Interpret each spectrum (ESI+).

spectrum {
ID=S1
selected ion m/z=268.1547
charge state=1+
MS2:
268.155  999 C14H22NO4+ (precursor); 103.039  440 C4H7O3+; 187.097  286 C9H15O4+ (C5H7N lost); 113.060  201 C6H9O2+;
208.133  127 C12H18NO2+ (C2H4O2 lost); 85.065  125 C5H9O+; 219.123  92; 169.086  90 C9H13O3+ (C5H9NO lost);
180.139  89 C11H18NO+ (C3H4O3 lost); 131.071  89 C6H11O3+; 127.076  78 C7H11O2+; 151.039  78 C8H7O3+;
136.040  78 C7H6NO2+; 105.070  69 C8H9+; 86.097  65 C5H12N+; 116.107  62 C6H14NO+;
95.049  57 C6H7O+; 190.123  56 C12H16NO+ (C2H6O3 lost); 81.070  48 C6H9+; 123.081  45 C8H11O+;
151.076  40 C9H11O2+; 250.107  39; 162.128  39 C11H16N+; 168.066  38 C8H10NO3+;
250.143  37 C14H20NO3+ (H2O lost); 145.086  37 C7H13O3+; 209.142  36; 109.053  36
}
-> Tentative composition C14H22NO4+. RT 3.8 min.

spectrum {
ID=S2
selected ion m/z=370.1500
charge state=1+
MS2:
101.060  999 C5H9O2+; 335.113  750 C17H19O7+ (H2O + NH3 lost); 353.124  732 C17H21O8+ (NH3 lost); 335.150  542;
352.140  495 C17H22NO7+ (H2O lost); 289.108  465 C16H17O5+ (CH7NO3 lost); 317.139  464; 370.151  443 C17H24NO8+ (precursor);
174.091  441 C11H12NO+; 338.125  410; 163.076  410 C10H11O2+; 192.102  393 C11H14NO2+;
307.118  372 C16H19O6+ (CH5NO2 lost); 317.102  370 C17H17O6+ (2 H2O + NH3 lost); 334.132  321; 261.113  288 C15H17O4+;
289.144  286; 353.162  284; 292.119  260 C15H18NO5+ (C2H6O3 lost); 175.076  258 C11H11O2+;
320.114  251 C16H18NO6+ (CH6O2 lost); 271.097  248 C16H15O4+ (CH9NO4 lost); 324.147  247; 111.044  236 C6H7O2+;
215.107  234 C14H15O2+; 352.180  231; 271.132  231; 306.099  223
}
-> Ion formula C17H24NO8+; adduct and structure open. RT 3.8 min.

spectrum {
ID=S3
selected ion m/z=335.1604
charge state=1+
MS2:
303.134  999 C16H19N2O4+ (CH4O lost); 335.160  445 C17H23N2O5+ (precursor); 229.098  172 C13H13N2O2+; 271.109  79 C15H15N2O3+ (C2H8O2 lost);
275.139  63 C15H19N2O3+ (C2H4O2 lost); 230.104  57; 317.112  54; 175.096  51;
317.149  48; 243.113  40; 174.092  34; 257.095  26;
285.123  21; 202.110  21; 275.104  20; 299.102  20
}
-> Ion formula C17H23N2O5+; adduct and structure open. RT 3.9 min.

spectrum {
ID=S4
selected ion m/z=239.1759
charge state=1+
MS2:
239.176  999 C13H23N2O2+ (precursor); 221.165  465 C13H21N2O+ (H2O lost); 95.061  153 C5H7N2+; 165.139  36 C10H17N2+ (C3H6O2 lost);
109.076  17; 96.068  15; 179.070  13; 83.061  12;
221.119  12; 193.086  11; 161.096  11; 151.123  11;
105.070  11; 109.065  10; 165.091  10; 151.076  9
}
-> Likely formula C13H22N2O2 ([M+H]+, ion C13H23N2O2+). RT 3.9 min.

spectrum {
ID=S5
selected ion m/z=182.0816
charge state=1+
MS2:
136.076  999 C8H10NO+ (CH2O2 lost); 154.086  879 C8H12NO2+ (CO lost); 182.081  629 C9H12NO3+ (precursor); 122.060  549 C7H8NO+ (C2H4O2 lost);
108.081  339 C7H10N+ (C2H2O3 lost); 164.071  195 C9H10NO2+ (H2O lost); 94.065  80 C6H8N+ (C3H4O3 lost); 93.070  37;
91.054  30; 126.091  28; 140.071  23
}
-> Ion formula C9H12NO3+; adduct and structure open. RT 3.9 min.

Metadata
Source given for the study: environmental samples
Acquired on: Q Exactive
Preparation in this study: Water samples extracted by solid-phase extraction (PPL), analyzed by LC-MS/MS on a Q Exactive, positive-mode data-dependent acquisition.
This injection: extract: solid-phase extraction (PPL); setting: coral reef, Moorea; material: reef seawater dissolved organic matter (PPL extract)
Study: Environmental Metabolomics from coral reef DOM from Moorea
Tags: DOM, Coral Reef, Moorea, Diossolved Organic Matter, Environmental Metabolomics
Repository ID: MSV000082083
